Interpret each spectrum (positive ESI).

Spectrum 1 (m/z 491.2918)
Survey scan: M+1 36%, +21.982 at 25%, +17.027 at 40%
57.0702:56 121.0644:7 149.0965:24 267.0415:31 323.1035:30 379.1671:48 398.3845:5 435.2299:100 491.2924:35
Ion C28H44O5P+, likely [M+H]+ of C28H43O5P; structure open. Confidence 0.97. Observed at 1.2 min. Collision energy 30.
Peaks:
491.2924: precursor
435.2299: C24H36O5P+
379.1671: C20H28O5P+
267.0415: C12H12O5P+
149.0965: C10H13O+
121.0644: C8H9O+
57.0702: C4H9+

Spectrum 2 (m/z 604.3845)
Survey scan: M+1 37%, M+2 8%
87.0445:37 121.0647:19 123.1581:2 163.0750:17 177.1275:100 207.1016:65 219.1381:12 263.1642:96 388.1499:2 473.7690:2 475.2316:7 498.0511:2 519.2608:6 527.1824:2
Ion formula C34H54NO8+; adduct and structure open. Likely class: Benzene and substituted derivatives. Confidence 0.98. Observed at 1.2 min. Collision energy 30.
Peaks:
475.2316: C26H35O8+
263.1642: C16H23O3+
219.1381: C14H19O2+
207.1016: C12H15O3+
177.1275: C12H17O+
163.0750: C10H11O2+
121.0647: C8H9O+
87.0445: C4H7O2+

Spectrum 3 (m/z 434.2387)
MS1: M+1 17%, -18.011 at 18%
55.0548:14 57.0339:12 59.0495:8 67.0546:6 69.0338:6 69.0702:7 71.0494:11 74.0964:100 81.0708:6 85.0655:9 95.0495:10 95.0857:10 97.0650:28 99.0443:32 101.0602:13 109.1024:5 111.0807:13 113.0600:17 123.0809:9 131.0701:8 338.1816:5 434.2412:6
Ion formula C20H36NO9+; adduct and structure open. Confidence 0.92. Observed at 1.2 min. Collision energy 30.
Peaks:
434.2412: precursor
338.1816: C14H28NO8+
131.0701: C6H11O3+
123.0809: C8H11O+
113.0600: C6H9O2+
111.0807: C7H11O+
101.0602: C5H9O2+
99.0443: C5H7O2+
97.0650: C6H9O+
95.0857: C7H11+
95.0495: C6H7O+
85.0655: C5H9O+
81.0708: C6H9+
74.0964: C4H12N+
71.0494: C4H7O+
69.0702: C5H9+
69.0338: C4H5O+
67.0546: C5H7+
59.0495: C3H7O+
57.0339: C3H5O+
55.0548: C4H7+

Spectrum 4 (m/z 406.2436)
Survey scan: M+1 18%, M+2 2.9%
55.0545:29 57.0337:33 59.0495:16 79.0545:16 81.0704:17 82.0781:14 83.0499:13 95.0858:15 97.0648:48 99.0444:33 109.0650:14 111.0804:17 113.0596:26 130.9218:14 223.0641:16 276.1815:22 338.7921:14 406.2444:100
Tentative composition C19H36NO8+. Confidence 0.67. Observed at 1.2 min. Collision energy 30.
Peaks:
406.2444: precursor
276.1815: C13H26NO5+
113.0596: C6H9O2+
111.0804: C7H11O+
109.0650: C7H9O+
99.0444: C5H7O2+
97.0648: C6H9O+
95.0858: C7H11+
83.0499: C5H7O+
81.0704: C6H9+
79.0545: C6H7+
59.0495: C3H7O+
57.0337: C3H5O+
55.0545: C4H7+

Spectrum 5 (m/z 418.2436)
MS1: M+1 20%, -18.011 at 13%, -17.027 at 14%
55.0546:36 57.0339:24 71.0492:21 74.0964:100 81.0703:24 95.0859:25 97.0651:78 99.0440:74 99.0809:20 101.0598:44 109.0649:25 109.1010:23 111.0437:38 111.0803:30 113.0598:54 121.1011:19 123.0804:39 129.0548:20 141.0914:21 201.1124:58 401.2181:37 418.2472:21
Tentative composition C20H36NO8+. Confidence 0.77. Observed at 1.2 min. Collision energy 30.
Peaks:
418.2472: precursor
401.2181: C20H33O8+
201.1124: C10H17O4+
141.0914: C8H13O2+
129.0548: C6H9O3+
123.0804: C8H11O+
121.1011: C9H13+
113.0598: C6H9O2+
111.0803: C7H11O+
111.0437: C6H7O2+
109.1010: C8H13+
109.0649: C7H9O+
101.0598: C5H9O2+
99.0809: C6H11O+
99.0440: C5H7O2+
97.0651: C6H9O+
95.0859: C7H11+
81.0703: C6H9+
71.0492: C4H7O+
57.0339: C3H5O+
55.0546: C4H7+

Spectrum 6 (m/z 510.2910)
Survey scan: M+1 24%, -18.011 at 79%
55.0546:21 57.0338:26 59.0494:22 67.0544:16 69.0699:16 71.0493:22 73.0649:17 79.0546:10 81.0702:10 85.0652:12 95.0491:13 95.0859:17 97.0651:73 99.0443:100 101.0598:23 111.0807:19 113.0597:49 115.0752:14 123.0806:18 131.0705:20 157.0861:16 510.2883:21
Level 4: C23H44NO11+. Observed at 1.3 min. Collision energy 30.
Peaks:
510.2883: precursor
157.0861: C8H13O3+
131.0705: C6H11O3+
123.0806: C8H11O+
115.0752: C6H11O2+
113.0597: C6H9O2+
111.0807: C7H11O+
101.0598: C5H9O2+
99.0443: C5H7O2+
97.0651: C6H9O+
95.0859: C7H11+
95.0491: C6H7O+
85.0652: C5H9O+
81.0702: C6H9+
79.0546: C6H7+
73.0649: C4H9O+
71.0493: C4H7O+
69.0699: C5H9+
67.0544: C5H7+
59.0494: C3H7O+
57.0338: C3H5O+
55.0546: C4H7+

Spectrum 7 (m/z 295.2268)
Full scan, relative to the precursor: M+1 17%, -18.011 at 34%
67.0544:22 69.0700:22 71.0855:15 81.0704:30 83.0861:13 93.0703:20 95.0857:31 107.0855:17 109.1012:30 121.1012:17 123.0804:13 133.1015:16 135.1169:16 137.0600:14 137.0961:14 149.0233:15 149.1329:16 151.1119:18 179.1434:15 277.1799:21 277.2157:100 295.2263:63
Ion formula C18H31O3+; adduct and structure open. Confidence 1.00. Observed at 1.3 min. Collision energy 30.
Peaks:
295.2263: precursor
277.2157: C18H29O2+
179.1434: C12H19O+
151.1119: C10H15O+
149.1329: C11H17+
137.0961: C9H13O+
137.0600: C8H9O2+
135.1169: C10H15+
133.1015: C10H13+
123.0804: C8H11O+
121.1012: C9H13+
109.1012: C8H13+
107.0855: C8H11+
95.0857: C7H11+
93.0703: C7H9+
83.0861: C6H11+
81.0704: C6H9+
71.0855: C5H11+
69.0700: C5H9+
67.0544: C5H7+

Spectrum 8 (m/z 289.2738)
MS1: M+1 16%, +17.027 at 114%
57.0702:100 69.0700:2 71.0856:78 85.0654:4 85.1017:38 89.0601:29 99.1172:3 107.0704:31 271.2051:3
Ion formula C17H37O3+; adduct and structure open. Likely class: Organooxygen compounds. Confidence 1.00. Observed at 1.3 min. Collision energy 30.
Peaks:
107.0704: C4H11O3+
85.1017: C6H13+
71.0856: C5H11+
57.0702: C4H9+

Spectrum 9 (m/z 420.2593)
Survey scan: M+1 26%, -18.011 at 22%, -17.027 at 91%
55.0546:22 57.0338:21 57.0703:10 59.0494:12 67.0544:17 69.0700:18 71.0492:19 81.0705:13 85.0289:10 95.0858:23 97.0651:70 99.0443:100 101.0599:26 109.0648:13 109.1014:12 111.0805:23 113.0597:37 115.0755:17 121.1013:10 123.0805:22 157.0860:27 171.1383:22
Ion C20H38NO8+, likely [M+NH4]+ of C20H34O8; structure open. Confidence 0.92. Observed at 1.3 min. Collision energy 30.
Peaks:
171.1383: C10H19O2+
157.0860: C8H13O3+
123.0805: C8H11O+
121.1013: C9H13+
115.0755: C6H11O2+
113.0597: C6H9O2+
111.0805: C7H11O+
109.1014: C8H13+
109.0648: C7H9O+
101.0599: C5H9O2+
99.0443: C5H7O2+
97.0651: C6H9O+
95.0858: C7H11+
85.0289: C4H5O2+
81.0705: C6H9+
71.0492: C4H7O+
69.0700: C5H9+
67.0544: C5H7+
59.0494: C3H7O+
57.0703: C4H9+
57.0338: C3H5O+
55.0546: C4H7+

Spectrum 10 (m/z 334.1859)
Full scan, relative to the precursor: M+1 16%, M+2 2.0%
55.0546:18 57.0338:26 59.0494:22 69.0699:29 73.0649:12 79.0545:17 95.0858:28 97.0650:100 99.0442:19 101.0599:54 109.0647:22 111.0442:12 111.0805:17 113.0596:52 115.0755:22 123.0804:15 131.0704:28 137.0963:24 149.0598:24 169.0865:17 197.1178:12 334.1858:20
Ion formula C15H28NO7+; adduct and structure open. Confidence 0.98. Observed at 1.3 min. Collision energy 30.
Peaks:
334.1858: precursor
197.1178: C11H17O3+
169.0865: C9H13O3+
149.0598: C9H9O2+
137.0963: C9H13O+
131.0704: C6H11O3+
123.0804: C8H11O+
115.0755: C6H11O2+
113.0596: C6H9O2+
111.0805: C7H11O+
111.0442: C6H7O2+
109.0647: C7H9O+
101.0599: C5H9O2+
99.0442: C5H7O2+
97.0650: C6H9O+
95.0858: C7H11+
79.0545: C6H7+
73.0649: C4H9O+
69.0699: C5H9+
59.0494: C3H7O+
57.0338: C3H5O+
55.0546: C4H7+

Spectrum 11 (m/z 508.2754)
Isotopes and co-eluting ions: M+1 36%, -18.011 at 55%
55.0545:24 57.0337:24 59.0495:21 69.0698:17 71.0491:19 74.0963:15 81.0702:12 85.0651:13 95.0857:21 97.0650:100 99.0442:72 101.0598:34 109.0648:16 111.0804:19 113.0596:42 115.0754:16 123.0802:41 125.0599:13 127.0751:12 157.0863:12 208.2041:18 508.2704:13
Tentative composition C23H42NO11+. Confidence 0.56. Observed at 1.3 min. Collision energy 30.
Peaks:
508.2704: precursor
157.0863: C8H13O3+
127.0751: C7H11O2+
125.0599: C7H9O2+
123.0802: C8H11O+
115.0754: C6H11O2+
113.0596: C6H9O2+
111.0804: C7H11O+
109.0648: C7H9O+
101.0598: C5H9O2+
99.0442: C5H7O2+
97.0650: C6H9O+
95.0857: C7H11+
85.0651: C5H9O+
81.0702: C6H9+
71.0491: C4H7O+
69.0698: C5H9+
59.0495: C3H7O+
57.0337: C3H5O+
55.0545: C4H7+

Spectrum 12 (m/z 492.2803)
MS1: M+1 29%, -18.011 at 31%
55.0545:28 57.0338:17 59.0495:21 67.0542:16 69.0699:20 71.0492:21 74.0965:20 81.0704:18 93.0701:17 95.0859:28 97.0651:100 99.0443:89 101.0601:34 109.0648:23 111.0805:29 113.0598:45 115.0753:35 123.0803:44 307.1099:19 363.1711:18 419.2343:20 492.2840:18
Formula only (level 4): ion C23H42NO10+; adduct uncertain. Observed at 1.3 min. Collision energy 30.
Peaks:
492.2840: precursor
123.0803: C8H11O+
115.0753: C6H11O2+
113.0598: C6H9O2+
111.0805: C7H11O+
109.0648: C7H9O+
101.0601: C5H9O2+
99.0443: C5H7O2+
97.0651: C6H9O+
95.0859: C7H11+
93.0701: C7H9+
81.0704: C6H9+
71.0492: C4H7O+
69.0699: C5H9+
67.0542: C5H7+
59.0495: C3H7O+
57.0338: C3H5O+
55.0545: C4H7+

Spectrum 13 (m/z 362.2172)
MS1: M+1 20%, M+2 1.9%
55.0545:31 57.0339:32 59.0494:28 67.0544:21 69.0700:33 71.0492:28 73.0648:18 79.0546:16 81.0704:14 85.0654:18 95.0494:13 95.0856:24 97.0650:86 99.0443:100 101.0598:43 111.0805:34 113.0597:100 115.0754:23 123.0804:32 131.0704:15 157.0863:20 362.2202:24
Ion formula C17H32NO7+; adduct and structure open. Confidence 0.98. Observed at 1.3 min. Collision energy 30.
Peaks:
362.2202: precursor
157.0863: C8H13O3+
131.0704: C6H11O3+
123.0804: C8H11O+
115.0754: C6H11O2+
113.0597: C6H9O2+
111.0805: C7H11O+
101.0598: C5H9O2+
99.0443: C5H7O2+
97.0650: C6H9O+
95.0856: C7H11+
95.0494: C6H7O+
85.0654: C5H9O+
81.0704: C6H9+
79.0546: C6H7+
73.0648: C4H9O+
71.0492: C4H7O+
69.0700: C5H9+
67.0544: C5H7+
59.0494: C3H7O+
57.0339: C3H5O+
55.0545: C4H7+

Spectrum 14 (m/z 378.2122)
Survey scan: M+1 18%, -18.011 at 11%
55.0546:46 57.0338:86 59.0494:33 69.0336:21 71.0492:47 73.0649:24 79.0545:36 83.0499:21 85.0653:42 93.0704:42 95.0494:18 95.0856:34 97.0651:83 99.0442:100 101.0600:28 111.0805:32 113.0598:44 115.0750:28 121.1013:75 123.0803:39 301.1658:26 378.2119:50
Ion formula C17H32NO8+; adduct and structure open. Confidence 0.91. Observed at 1.3 min. Collision energy 30.
Peaks:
378.2119: precursor
301.1658: C15H25O6+
123.0803: C8H11O+
121.1013: C9H13+
115.0750: C6H11O2+
113.0598: C6H9O2+
111.0805: C7H11O+
101.0600: C5H9O2+
99.0442: C5H7O2+
97.0651: C6H9O+
95.0856: C7H11+
95.0494: C6H7O+
93.0704: C7H9+
85.0653: C5H9O+
83.0499: C5H7O+
79.0545: C6H7+
73.0649: C4H9O+
71.0492: C4H7O+
69.0336: C4H5O+
59.0494: C3H7O+
57.0338: C3H5O+
55.0546: C4H7+
Possible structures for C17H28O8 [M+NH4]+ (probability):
C(OCC(COCC1CO1)(COCC1CO1)COCC1CO1)C1CO1 23%
none of these 77%

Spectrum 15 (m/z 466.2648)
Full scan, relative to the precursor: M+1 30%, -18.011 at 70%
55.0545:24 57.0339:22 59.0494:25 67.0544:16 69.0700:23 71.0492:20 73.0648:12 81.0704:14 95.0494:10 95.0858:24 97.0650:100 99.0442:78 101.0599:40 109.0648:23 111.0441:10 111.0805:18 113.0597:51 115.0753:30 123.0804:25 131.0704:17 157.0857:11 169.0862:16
Ion C21H40NO10+, likely [M+NH4]+ of C21H36O10; structure open. Confidence 0.76. Observed at 1.3 min. Collision energy 30.
Peaks:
169.0862: C9H13O3+
157.0857: C8H13O3+
131.0704: C6H11O3+
123.0804: C8H11O+
115.0753: C6H11O2+
113.0597: C6H9O2+
111.0805: C7H11O+
111.0441: C6H7O2+
109.0648: C7H9O+
101.0599: C5H9O2+
99.0442: C5H7O2+
97.0650: C6H9O+
95.0858: C7H11+
95.0494: C6H7O+
81.0704: C6H9+
73.0648: C4H9O+
71.0492: C4H7O+
69.0700: C5H9+
67.0544: C5H7+
59.0494: C3H7O+
57.0339: C3H5O+
55.0545: C4H7+

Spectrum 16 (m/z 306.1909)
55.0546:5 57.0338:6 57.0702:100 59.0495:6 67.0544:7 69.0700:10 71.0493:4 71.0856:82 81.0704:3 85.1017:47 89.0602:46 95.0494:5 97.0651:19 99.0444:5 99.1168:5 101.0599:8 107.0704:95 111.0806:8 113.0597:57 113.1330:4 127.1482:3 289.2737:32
Ion formula C14H28NO6+; adduct and structure open. Confidence 0.99. Observed at 1.3 min. Collision energy 30.
Peaks:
113.1330: C8H17+
113.0597: C6H9O2+
111.0806: C7H11O+
107.0704: C4H11O3+
101.0599: C5H9O2+
99.1168: C7H15+
99.0444: C5H7O2+
97.0651: C6H9O+
95.0494: C6H7O+
89.0602: C4H9O2+
85.1017: C6H13+
71.0856: C5H11+
71.0493: C4H7O+
69.0700: C5H9+
67.0544: C5H7+
59.0495: C3H7O+
57.0702: C4H9+
57.0338: C3H5O+
55.0546: C4H7+

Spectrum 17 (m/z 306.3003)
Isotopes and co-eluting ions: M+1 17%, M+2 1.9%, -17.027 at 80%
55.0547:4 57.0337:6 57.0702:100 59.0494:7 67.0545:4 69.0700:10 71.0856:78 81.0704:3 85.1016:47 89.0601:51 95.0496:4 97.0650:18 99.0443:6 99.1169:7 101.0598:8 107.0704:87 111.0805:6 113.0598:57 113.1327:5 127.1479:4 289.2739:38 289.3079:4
Ion C17H40NO3+, likely [M+NH4]+ of C17H36O3; structure open. Confidence 0.94. Observed at 1.3 min. Collision energy 30.
Peaks:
289.2739: C17H37O3+
113.1327: C8H17+
111.0805: C7H11O+
107.0704: C4H11O3+
101.0598: C5H9O2+
99.1169: C7H15+
97.0650: C6H9O+
85.1016: C6H13+
71.0856: C5H11+
69.0700: C5H9+
67.0545: C5H7+
59.0494: C3H7O+
57.0702: C4H9+
57.0337: C3H5O+
55.0547: C4H7+
Possible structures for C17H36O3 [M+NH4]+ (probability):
2-(2-tridecoxyethoxy)ethanol, CCCCCCCCCCCCCOCCOCCO 16%
none of these 84%

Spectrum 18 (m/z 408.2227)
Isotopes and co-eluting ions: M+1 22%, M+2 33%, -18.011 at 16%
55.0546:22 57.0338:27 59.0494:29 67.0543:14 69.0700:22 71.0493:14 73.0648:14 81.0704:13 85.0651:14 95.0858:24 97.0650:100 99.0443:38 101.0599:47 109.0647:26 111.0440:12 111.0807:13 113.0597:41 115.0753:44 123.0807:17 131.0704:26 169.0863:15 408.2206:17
Ion C18H34NO9+, likely [M+NH4]+ of C18H30O9; structure open. Confidence 0.98. Observed at 1.3 min. Collision energy 30.
Peaks:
408.2206: precursor
169.0863: C9H13O3+
131.0704: C6H11O3+
123.0807: C8H11O+
115.0753: C6H11O2+
113.0597: C6H9O2+
111.0807: C7H11O+
111.0440: C6H7O2+
109.0647: C7H9O+
101.0599: C5H9O2+
99.0443: C5H7O2+
97.0650: C6H9O+
95.0858: C7H11+
85.0651: C5H9O+
81.0704: C6H9+
73.0648: C4H9O+
71.0493: C4H7O+
69.0700: C5H9+
67.0543: C5H7+
59.0494: C3H7O+
57.0338: C3H5O+
55.0546: C4H7+

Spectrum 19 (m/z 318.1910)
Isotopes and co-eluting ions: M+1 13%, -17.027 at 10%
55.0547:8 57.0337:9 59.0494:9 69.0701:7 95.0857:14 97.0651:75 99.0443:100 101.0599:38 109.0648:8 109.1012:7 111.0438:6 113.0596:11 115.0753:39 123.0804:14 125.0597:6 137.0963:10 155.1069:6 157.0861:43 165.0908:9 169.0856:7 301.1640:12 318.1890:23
Ion formula C15H28NO6+; adduct and structure open. Confidence 0.98. Observed at 1.3 min. Collision energy 30.
Peaks:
318.1890: precursor
301.1640: C15H25O6+
169.0856: C9H13O3+
165.0908: C10H13O2+
157.0861: C8H13O3+
155.1069: C9H15O2+
137.0963: C9H13O+
125.0597: C7H9O2+
123.0804: C8H11O+
115.0753: C6H11O2+
113.0596: C6H9O2+
111.0438: C6H7O2+
109.1012: C8H13+
109.0648: C7H9O+
101.0599: C5H9O2+
99.0443: C5H7O2+
97.0651: C6H9O+
95.0857: C7H11+
69.0701: C5H9+
59.0494: C3H7O+
57.0337: C3H5O+
55.0547: C4H7+

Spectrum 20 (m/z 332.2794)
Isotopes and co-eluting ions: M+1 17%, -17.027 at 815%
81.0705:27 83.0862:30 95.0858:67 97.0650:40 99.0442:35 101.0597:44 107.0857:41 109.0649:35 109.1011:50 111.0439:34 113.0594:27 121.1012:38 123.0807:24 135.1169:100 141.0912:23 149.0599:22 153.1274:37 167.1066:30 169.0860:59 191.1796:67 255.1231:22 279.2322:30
Ion formula C18H38NO4+; adduct and structure open. Another ion of the same compound would help confirm this. Confidence 0.95. Observed at 1.3 min. Collision energy 30.
Peaks:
279.2322: C18H31O2+
169.0860: C9H13O3+
167.1066: C10H15O2+
153.1274: C10H17O+
141.0912: C8H13O2+
135.1169: C10H15+
123.0807: C8H11O+
121.1012: C9H13+
113.0594: C6H9O2+
111.0439: C6H7O2+
109.1011: C8H13+
109.0649: C7H9O+
107.0857: C8H11+
101.0597: C5H9O2+
99.0442: C5H7O2+
97.0650: C6H9O+
95.0858: C7H11+
83.0862: C6H11+
81.0705: C6H9+

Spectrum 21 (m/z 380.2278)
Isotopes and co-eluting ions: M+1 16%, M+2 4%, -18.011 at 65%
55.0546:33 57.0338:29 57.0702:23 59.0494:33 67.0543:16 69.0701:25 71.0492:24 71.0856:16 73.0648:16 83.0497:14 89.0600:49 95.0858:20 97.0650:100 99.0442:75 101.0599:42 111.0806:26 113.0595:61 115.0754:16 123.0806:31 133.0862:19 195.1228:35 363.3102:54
Ion C17H34NO8+, likely [M+NH4]+ of C17H30O8; structure open. Confidence 0.93. Observed at 1.3 min. Collision energy 30.
Peaks:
195.1228: C8H19O5+
133.0862: C6H13O3+
123.0806: C8H11O+
115.0754: C6H11O2+
113.0595: C6H9O2+
111.0806: C7H11O+
101.0599: C5H9O2+
99.0442: C5H7O2+
97.0650: C6H9O+
95.0858: C7H11+
89.0600: C4H9O2+
83.0497: C5H7O+
73.0648: C4H9O+
71.0856: C5H11+
71.0492: C4H7O+
69.0701: C5H9+
67.0543: C5H7+
59.0494: C3H7O+
57.0702: C4H9+
57.0338: C3H5O+
55.0546: C4H7+

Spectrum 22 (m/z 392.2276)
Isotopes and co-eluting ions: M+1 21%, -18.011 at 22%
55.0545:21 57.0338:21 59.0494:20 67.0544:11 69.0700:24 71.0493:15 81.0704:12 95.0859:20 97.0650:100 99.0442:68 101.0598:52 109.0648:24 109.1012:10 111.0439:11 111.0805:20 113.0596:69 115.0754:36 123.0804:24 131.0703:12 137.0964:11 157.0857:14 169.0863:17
Ion C18H34NO8+, likely [M+NH4]+ of C18H30O8; structure open. Confidence 0.96. Observed at 1.3 min. Collision energy 30.
Peaks:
169.0863: C9H13O3+
157.0857: C8H13O3+
137.0964: C9H13O+
131.0703: C6H11O3+
123.0804: C8H11O+
115.0754: C6H11O2+
113.0596: C6H9O2+
111.0805: C7H11O+
111.0439: C6H7O2+
109.1012: C8H13+
109.0648: C7H9O+
101.0598: C5H9O2+
99.0442: C5H7O2+
97.0650: C6H9O+
95.0859: C7H11+
81.0704: C6H9+
71.0493: C4H7O+
69.0700: C5H9+
67.0544: C5H7+
59.0494: C3H7O+
57.0338: C3H5O+
55.0545: C4H7+
Possible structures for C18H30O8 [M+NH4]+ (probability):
CC(OCC1CO1)C(OCC1CO1)C(OCC1CO1)C(C)OCC1CO1 7%
C(OCC(COCC1CO1)C(COCC1CO1)COCC1CO1)C1CO1 4%
none of these 89%

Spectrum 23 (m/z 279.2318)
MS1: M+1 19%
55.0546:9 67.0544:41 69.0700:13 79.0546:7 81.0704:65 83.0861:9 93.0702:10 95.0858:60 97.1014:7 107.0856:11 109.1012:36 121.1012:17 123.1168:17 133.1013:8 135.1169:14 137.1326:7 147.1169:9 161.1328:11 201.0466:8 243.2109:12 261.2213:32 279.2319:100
Ion formula C18H31O2+; adduct and structure open. Likely class: Fatty Acyls. May be an in-source fragment. Confidence 1.00. Observed at 1.3 min. Collision energy 30.
Peaks:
279.2319: precursor
261.2213: C18H29O+
243.2109: C18H27+
161.1328: C12H17+
147.1169: C11H15+
137.1326: C10H17+
135.1169: C10H15+
133.1013: C10H13+
123.1168: C9H15+
121.1012: C9H13+
109.1012: C8H13+
107.0856: C8H11+
97.1014: C7H13+
95.0858: C7H11+
93.0702: C7H9+
83.0861: C6H11+
81.0704: C6H9+
79.0546: C6H7+
69.0700: C5H9+
67.0544: C5H7+
55.0546: C4H7+

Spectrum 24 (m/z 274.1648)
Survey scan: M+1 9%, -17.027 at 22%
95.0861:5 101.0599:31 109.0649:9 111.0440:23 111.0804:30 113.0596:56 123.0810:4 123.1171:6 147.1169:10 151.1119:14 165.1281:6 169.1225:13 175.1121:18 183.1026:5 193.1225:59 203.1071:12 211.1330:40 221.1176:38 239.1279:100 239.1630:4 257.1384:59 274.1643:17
Ion formula C13H24NO5+; adduct and structure open. Confidence 1.00. Observed at 1.3 min. Collision energy 30.
Peaks:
274.1643: precursor
257.1384: C13H21O5+
239.1279: C13H19O4+
221.1176: C13H17O3+
211.1330: C12H19O3+
203.1071: C13H15O2+
193.1225: C12H17O2+
183.1026: C10H15O3+
175.1121: C12H15O+
169.1225: C10H17O2+
165.1281: C11H17O+
151.1119: C10H15O+
147.1169: C11H15+
123.1171: C9H15+
113.0596: C6H9O2+
111.0804: C7H11O+
111.0440: C6H7O2+
109.0649: C7H9O+
101.0599: C5H9O2+
95.0861: C7H11+

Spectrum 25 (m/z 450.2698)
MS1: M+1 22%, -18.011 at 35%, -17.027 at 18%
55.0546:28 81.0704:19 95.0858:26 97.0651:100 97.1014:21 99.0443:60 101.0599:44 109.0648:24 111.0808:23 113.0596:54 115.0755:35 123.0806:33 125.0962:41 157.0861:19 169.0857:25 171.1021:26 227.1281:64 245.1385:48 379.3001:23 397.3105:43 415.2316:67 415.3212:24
Ion C21H40NO9+, likely [M+NH4]+ of C21H36O9; structure open. Confidence 0.98. Observed at 1.3 min. Collision energy 30.
Peaks:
245.1385: C12H21O5+
227.1281: C12H19O4+
171.1021: C9H15O3+
169.0857: C9H13O3+
157.0861: C8H13O3+
125.0962: C8H13O+
123.0806: C8H11O+
115.0755: C6H11O2+
113.0596: C6H9O2+
111.0808: C7H11O+
109.0648: C7H9O+
101.0599: C5H9O2+
99.0443: C5H7O2+
97.1014: C7H13+
97.0651: C6H9O+
95.0858: C7H11+
81.0704: C6H9+
55.0546: C4H7+

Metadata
Acquired on: Thermo Q Exactive HF hybrid Orbitrap
Study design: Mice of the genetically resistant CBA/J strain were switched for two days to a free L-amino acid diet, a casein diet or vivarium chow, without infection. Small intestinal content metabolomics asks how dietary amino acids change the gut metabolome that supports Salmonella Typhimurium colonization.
Sample metadata: run type: pooled QC; material: Feces; chromatography: HILIC; XBridge BEH Amide (100 x 2.1mm,2.5um)
Title: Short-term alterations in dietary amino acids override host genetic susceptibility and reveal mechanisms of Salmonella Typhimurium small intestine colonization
